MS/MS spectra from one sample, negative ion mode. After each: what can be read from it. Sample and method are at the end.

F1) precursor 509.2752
59.0125|229; 78.9577|45; 83.0490|96; 109.0648|188; 111.0440|86; 125.0960|71; 135.0806|44; 163.1119|176; 165.1274|40; 171.1017|238; 185.1174|86; 201.1123|42; 207.1020|354 C12H15O3-; 208.1053|47; 209.1176|999 C12H17O3-; 210.1211|63; 223.1329|39; 225.1126|244 C12H17O4-; 227.1281|113; 263.1291|46 C15H19O4-; 281.1394|62 C15H21O5-; 295.2278|129 C18H31O3-; 299.1500|58 C15H23O6-; 399.2169|40; 465.2502|74 C25H37O8-; 473.2538|156 C27H37O7-; 491.2626|169; 509.2751|407 precursor
What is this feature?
C27H41O9-; most likely C27H42O9 as [M-H]-. No structure assigned. Collision energy 27.5.

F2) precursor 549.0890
59.0126|104; 71.0126|59; 73.0284|23; 89.0233|50; 93.0333|23; 101.0233|40; 113.0233|25; 148.0157|21; 149.0445|66; 151.0027|122; 173.0452|24; 178.9978|46; 191.0555|40 C7H11O6-; 227.0347|23; 243.0294|112 C13H7O5-; 255.0299|264; 271.0249|565; 272.0302|58; 300.0275|999 C15H8O7-•; 301.0347|482; 302.0394|42; 417.2178|21; 463.0887|50 C21H19O12-; 505.0991|802 C23H21O13-; 506.1024|108
What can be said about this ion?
C24H21O15-; most likely C24H22O15 as [M-H]-. No structure assigned. Likely class: Flavonoids. Collision energy 27.5.
Structure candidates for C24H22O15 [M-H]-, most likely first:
- Quercetin 3-O-malonylglucoside, O=C(O)CC(=O)OCC1OC(Oc2c(-c3ccc(O)c(O)c3)oc3cc(O)cc(O)c3c2=O)C(O)C(O)C1O (0.30)
- O=C(O)CC(=O)OC1C(Oc2c(-c3ccc(O)c(O)c3)oc3cc(O)cc(O)c3c2=O)OC(CO)C(O)C1O (0.08)
- O=C(O)CC(=O)OC1C(O)C(CO)OC(Oc2c(-c3ccc(O)c(O)c3)oc3cc(O)cc(O)c3c2=O)C1O (0.06)
- none of these (0.56)

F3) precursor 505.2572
78.9577|110; 152.9948|176; 227.0323|23; 245.0428|23; 277.2171|999 C18H29O2-; 278.2204|113; 505.2572|260 precursor
Best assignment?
LPG 18:3, C24H43O9P, [M-H]-; lysophosphatidylglycerol by its class-specific fragments. Collision energy 27.5.

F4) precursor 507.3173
59.0125|163; 71.0125|65; 89.0232|74; 101.0232|59; 119.0339|58; 172.0522|23; 173.0598|20; 185.1175|27; 187.0392|26; 187.0755|30; 200.0470|20; 201.0551|67 C12H9O3-; 201.0914|35; 202.0628|58; 203.0704|21; 229.0865|161 C14H13O3-; 230.0941|152 C14H14O3-•; 329.2333|27; 357.2640|28; 373.2594|28; 375.2750|999 C20H39O6-; 376.2783|105; 409.1503|39; 410.1574|21; 507.3171|167 precursor
What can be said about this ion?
C25H47O10-; most likely C25H48O10 as [M-H]-. No structure assigned. Collision energy 27.5.

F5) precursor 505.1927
55.0176|51; 57.0332|20; 59.0125|258; 71.0125|177; 72.9919|20; 73.0282|123; 75.0074|20; 83.0126|53; 85.0283|101; 87.0074|22; 89.0232|58; 99.0075|22; 101.0232|173; 113.0232|61; 119.0341|20; 129.0181|25; 161.0448|25; 181.1227|203 C11H17O2-; 225.1130|92 C12H17O4-; 357.1552|53 C17H25O8-; 373.1868|999 C18H29O8-; 374.1904|93
Which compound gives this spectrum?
The ion is C22H33O13-. Collision energy 27.5.

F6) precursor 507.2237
59.0125|661; 71.0125|301; 89.0232|296; 101.0233|255; 113.0234|68; 119.0339|226; 158.0365|62; 159.0801|48; 172.0522|111 C11H8O2-•; 173.0600|131; 173.0962|72; 174.0676|49; 179.0554|60 C6H11O6-; 186.0677|75; 187.0396|126 C11H7O3-; 187.0758|240 C12H11O2-; 200.0473|128 C12H8O3-•; 201.0552|461 C12H9O3-; 201.0915|198 C13H13O2-; 202.0628|311 C12H10O3-•; 203.0701|100; 215.0707|40 C13H11O3-; 229.0866|866 C14H13O3-; 230.0943|999 C14H14O3-•; 231.0988|91; 247.0968|62; 409.1512|171 C20H25O9-; 410.1576|129 C20H26O9-•
What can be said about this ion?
C26H35O10-; most likely C26H36O10 as [M-H]-. No structure assigned. Collision energy 27.5.

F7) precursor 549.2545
59.0100|43; 59.0133|313 C2H3O2-; 69.9873|21; 71.0135|250 C3H3O2-; 73.0292|169 C3H5O2-; 83.0137|48 C4H3O2-; 85.0293|96 C4H5O2-; 87.0087|33; 88.9880|25; 89.0243|103 C3H5O3-; 99.0087|22; 101.0244|205 C4H5O3-; 113.0234|81; 119.0353|29; 149.0445|72; 161.0460|25; 181.1233|50 C11H17O2-; 191.0555|41 C7H11O6-; 225.1128|29; 255.1607|27; 283.1352|23; 298.1212|35; 327.1600|62; 417.2130|999 C20H33O9-; 418.2159|124; 507.2198|42
What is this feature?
C25H41O13-; most likely C25H42O13 as [M-H]-. No structure assigned. Collision energy 27.5.

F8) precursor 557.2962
59.0125|75; 69.0332|80; 71.0125|23; 71.0488|27; 81.0334|22; 83.0490|69; 97.0647|28; 123.0805|24; 125.0961|47; 151.1120|55; 161.0235|39; 161.0964|87; 163.1119|53; 165.1274|26; 179.1070|228 C11H15O2-; 197.1176|820 C11H17O3-; 198.1208|43; 209.1176|658 C12H17O3-; 210.1210|29; 223.0967|29; 227.1282|74 C12H19O4-; 241.1075|107 C12H17O5-; 247.1341|48 C15H19O3-; 297.1344|42 C15H21O6-; 315.1445|151 C15H23O7-; 525.2704|999 C27H41O10-; 526.2743|126; 557.2991|47 precursor
What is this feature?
C28H45O11-; most likely C28H46O11 as [M-H]-. No structure assigned. Collision energy 27.5.

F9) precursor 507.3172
57.0332|29; 59.0125|245; 71.0125|100; 73.0282|27; 89.0232|96; 97.0283|45; 101.0232|73; 113.0234|26; 119.0338|57; 149.0447|48; 169.1226|70; 171.1016|37; 187.0396|21; 187.0757|26; 201.0551|59 C12H9O3-; 201.0916|36; 202.0631|47; 229.0866|112 C14H13O3-; 230.0941|120 C14H14O3-•; 327.1603|46; 329.2334|20; 357.2642|70 C20H37O5-; 375.2749|999 C20H39O6-; 376.2784|121; 409.1505|28; 507.3154|146 precursor
Annotation?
C25H47O10-; most likely C25H48O10 as [M-H]-. No structure assigned. Collision energy 27.5.

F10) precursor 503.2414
78.9577|430; 96.9685|31; 152.9949|526; 171.0056|175 C3H8O6P-; 227.0322|28; 231.2114|349 C17H27-; 232.2144|31; 245.0428|999 C6H14O8P-; 246.0460|42; 275.2015|407 C18H27O2-; 276.2059|57; 503.2415|204 precursor
What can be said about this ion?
Lipid: LPG 18:4 (C24H41O9P, [M-H]-). Collision energy 27.5.

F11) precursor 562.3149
59.0125|25; 61.9869|27; 78.9577|101; 140.0110|30; 191.0551|24; 196.0369|20; 199.1332|215 C11H19O3-; 214.0479|41 C5H13NO6P-; 279.1968|40 C17H27O3-; 347.2586|58 C22H35O3-; 365.2694|999 C22H37O4-; 366.2729|125; 562.3152|201 precursor
What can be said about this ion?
C27H49NO9P-; most likely C27H50NO9P as [M-H]-. No structure assigned. Collision energy 27.5.

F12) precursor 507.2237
59.0125|503; 71.0126|224; 89.0232|266; 101.0233|222; 113.0235|72; 119.0339|240; 158.0362|37; 159.0440|37; 172.0516|79; 173.0600|104 C11H9O2-; 173.0960|48; 174.0320|43; 174.0679|34; 179.0556|66 C6H11O6-; 186.0681|60; 187.0396|96 C11H7O3-; 187.0758|173 C12H11O2-; 200.0472|100 C12H8O3-•; 201.0551|358 C12H9O3-; 201.0916|193 C13H13O2-; 202.0629|253 C12H10O3-•; 203.0704|86; 229.0867|840 C14H13O3-; 230.0944|999 C14H14O3-•; 231.0986|109; 247.0975|69 C14H15O4-; 409.1504|180 C20H25O9-; 410.1581|131 C20H26O9-•
Which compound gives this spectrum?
C26H35O10-; most likely C26H36O10 as [M-H]-. No structure assigned. Collision energy 27.5.

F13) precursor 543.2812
59.0125|171; 71.0126|119; 85.0282|35; 89.0232|105; 97.0647|49; 101.0232|120; 113.0232|54; 125.0963|50; 137.0964|34; 161.0446|50; 163.1120|73; 185.1175|67; 191.0553|55; 191.1434|92 C13H19O-; 207.1021|37; 209.1177|189 C12H17O3-; 225.1129|43 C12H17O4-; 228.0791|36; 237.1128|133 C13H17O4-; 245.1909|175 C17H25O-; 253.0926|400 C9H17O8-; 263.2013|51 C17H27O2-; 289.1809|823 C18H25O3-; 290.1843|93; 307.1913|999 C18H27O4-; 308.1945|111; 325.1451|49; 543.2796|43 precursor
What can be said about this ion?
The ion is C27H43O11-. Collision energy 27.5.

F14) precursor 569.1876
61.9869|30; 109.9998|37; 121.0286|45; 125.0233|50; 136.0157|90; 137.9949|73; 149.0235|123; 150.0313|153; 151.0392|258; 153.0184|999; 154.0213|36; 164.0472|64; 165.0548|200; 166.0260|34; 168.0419|398; 171.1018|38; 179.0340|39; 181.0498|128; 191.0553|32; 193.0139|35; 195.0656|172; 223.0610|67; 302.0790|34; 317.1029|362 C16H12F3N4-; 318.1066|39; 333.0980|121 C16H12F3N4O-; 365.1239|314 C17H16F3N4O2-; 366.1287|36
Which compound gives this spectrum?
Best formula C26H25F3N8O4 as [M-H]-; not identified further. Collision energy 27.5.

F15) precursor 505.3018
93.0698|36; 183.1385|24; 243.1598|175 C13H23O4-; 343.2489|99 C19H35O5-; 355.2488|20; 373.2593|999 C20H37O6-; 374.2628|129; 505.3013|177 precursor
Identity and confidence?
C25H45O10-; most likely C25H46O10 as [M-H]-. No structure assigned. Collision energy 27.5.

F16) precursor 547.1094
59.0125|144; 71.0124|41; 71.0866|38; 73.0282|27; 85.0283|21; 87.0074|35; 93.0334|42; 101.0232|22; 133.0284|44; 135.0444|33; 173.0451|21; 177.0186|22; 178.0254|28; 191.0552|35; 211.0387|30; 227.0345|147 C13H7O4-; 255.0297|518; 256.0355|69; 283.0247|735; 284.0315|315; 298.0482|559 C16H10O6-•; 299.0560|999 C16H11O6-; 300.0606|91; 373.1185|21; 415.2278|21; 503.1193|524 C24H23O12-; 504.1234|76; 535.5669|21
Identity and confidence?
C25H23O14-; most likely C25H24O14 as [M-H]-. No structure assigned. Collision energy 27.5.
Structure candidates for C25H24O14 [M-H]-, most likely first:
- COc1c(OC2OC(COC(=O)CC(=O)O)C(O)C(O)C2O)cc2occ(-c3ccc(O)cc3)c(=O)c2c1O (0.16)
- COc1c(OC2OC(COC(=O)CC(=O)O)C(O)C(O)C2O)cc2oc(-c3ccc(O)cc3)cc(=O)c2c1O (0.06)
- none of these (0.78)

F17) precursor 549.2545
59.0100|43; 59.0133|313 C2H3O2-; 69.9873|21; 71.0135|250 C3H3O2-; 73.0292|169 C3H5O2-; 83.0137|48 C4H3O2-; 85.0293|96 C4H5O2-; 87.0087|33; 88.9880|25; 89.0243|103 C3H5O3-; 99.0087|22; 101.0244|205 C4H5O3-; 113.0234|81; 119.0353|29; 149.0445|72; 161.0460|25; 181.1233|50 C11H17O2-; 191.0555|41 C7H11O6-; 225.1128|29; 255.1607|27; 283.1352|23; 298.1212|35; 327.1600|62; 417.2130|999 C20H33O9-; 418.2159|124; 507.2198|42
What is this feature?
C25H41O13-; most likely C25H42O13 as [M-H]-. No structure assigned. Collision energy 27.5.

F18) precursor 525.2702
59.0124|97; 69.0332|111; 71.0125|37; 71.0489|33; 81.0333|23; 83.0489|78; 97.0647|31; 123.0803|32; 125.0960|61; 151.1118|64; 153.1272|24; 161.0961|99; 163.1118|65; 165.1278|26; 171.1017|27; 179.1070|342 C11H15O2-; 197.1177|999 C11H17O3-; 198.1212|61; 209.1178|826 C12H17O3-; 210.1208|52; 223.0968|59; 225.1128|25; 227.1285|119 C12H19O4-; 241.1080|145 C12H17O5-; 297.1345|88 C15H21O6-; 315.1450|229 C15H23O7-; 507.2639|39; 525.2702|920 precursor
What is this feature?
The ion is C27H41O10-. Collision energy 27.5.

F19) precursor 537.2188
59.0125|229; 71.0126|66; 73.0282|65; 97.0284|33; 101.0231|55; 113.0231|44; 131.0341|25; 139.1118|193; 161.0442|41; 181.1227|119 C11H17O2-; 183.1020|255 C10H15O3-; 199.1325|35; 225.1127|105 C12H17O4-; 243.1236|999 C12H19O5-; 244.1265|58; 297.1331|21; 315.1448|47 C15H23O7-; 375.1660|143 C17H27O9-; 376.1700|20; 405.1762|95 C18H29O10-; 537.2188|250 precursor
What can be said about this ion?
The ion is C23H37O14-. Collision energy 27.5.

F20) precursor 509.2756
59.0125|81; 81.0333|60; 83.0489|99; 97.0283|40; 109.0647|160; 111.0440|73; 125.0961|68; 135.0806|42; 163.1121|178 C11H15O-; 165.1274|35; 171.1020|222 C9H15O3-; 185.1180|84 C10H17O3-; 201.1119|49; 207.1021|391 C12H15O3-; 209.1178|999 C12H17O3-; 210.1209|66; 225.1129|228 C12H17O4-; 227.1284|125 C12H19O4-; 235.1340|39; 249.1133|39; 263.1295|66 C15H19O4-; 281.1394|43 C15H21O5-; 299.1501|79 C15H23O6-; 399.2186|40 C24H31O5-; 465.2502|47 C25H37O8-; 473.2541|141 C27H37O7-; 491.2643|158 C27H39O8-; 509.2759|390 precursor
What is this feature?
C27H41O9-; most likely C27H42O9 as [M-H]-. No structure assigned. Collision energy 27.5.

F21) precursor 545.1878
57.0332|514; 59.0125|569; 71.0125|396; 73.0282|201; 83.0125|70; 85.0282|198; 87.0074|60; 89.0232|135; 93.0333|31; 97.0280|34; 99.0076|83; 99.0440|261; 101.0232|422; 113.0233|163 C3H3N3O2-•; 125.0234|228; 143.0336|36; 149.0445|41; 159.0287|35; 161.0447|189; 191.0553|204 C6H6F3N4-; 266.0588|48 C11H9FN3O4-; 269.1030|186 C12H12F3N4-; 353.0660|126 C18H8F3N4O-; 383.1349|190 C17H18F3N4O3-; 401.1451|999; 402.1485|81; 443.1566|72; 545.1851|121 precursor
Annotation?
C24H24F3N8O4- fits the precursor and fragments; [M-H]- of C24H25F3N8O4. Structure not assigned. Collision energy 27.5.

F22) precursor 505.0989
59.0125|130; 71.0126|77; 73.0282|27; 89.0232|105; 99.0077|40; 101.0232|51; 107.0127|24; 131.0341|21; 149.0446|85; 151.0028|108; 163.0030|23; 178.9980|51; 191.0554|27; 197.1179|30; 226.0263|22; 227.0344|37 C13H7O4-; 243.0296|111 C13H7O5-; 254.0221|23; 255.0296|271; 256.0337|24; 271.0247|592; 272.0290|64; 300.0274|999 C15H8O7-•; 301.0344|417; 302.0387|36; 463.0885|28; 505.0989|559 precursor
Best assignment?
C23H22O13, seen as [M-H]-. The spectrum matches Quercetin-3-O-glucosyl-6''-acetate, CC(=O)OCC1OC(Oc2c(-c3ccc(O)c(O)c3)oc3cc(O)cc(O)c3c2=O)C(O)C(O)C1O (MSI level 2). A positional isomer or stereoisomer could give the same spectrum. Class: Phenylpropanoids and polyketides > Flavonoids. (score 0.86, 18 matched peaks). Collision energy 27.5.

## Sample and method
Organism listed for the study: Liriodendron chinense
Instrument: Q Exactive
Study: Reference metabolome of Liriodendron chinense, several tissues, redundant spectra removed
